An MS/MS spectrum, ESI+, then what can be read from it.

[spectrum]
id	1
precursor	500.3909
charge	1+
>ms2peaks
144.078		5
200.110		1
218.122		1
236.134		84
237.137		12
238.137		1
339.278		2
439.391		1
482.380		15 (C28H53NO3P+)
483.386		5
497.315		1
497.815		1
500.391		100 (C28H55NO4P+ precursor)
Interpretation: Best formula C28H54NO4P as [M+H]+; not identified further. Retention 5.7 min.

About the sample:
Source: Cyanobacteria
Instrument: maXis
Method: C18 reversed phase, ESI, maXis Q-TOF
Study: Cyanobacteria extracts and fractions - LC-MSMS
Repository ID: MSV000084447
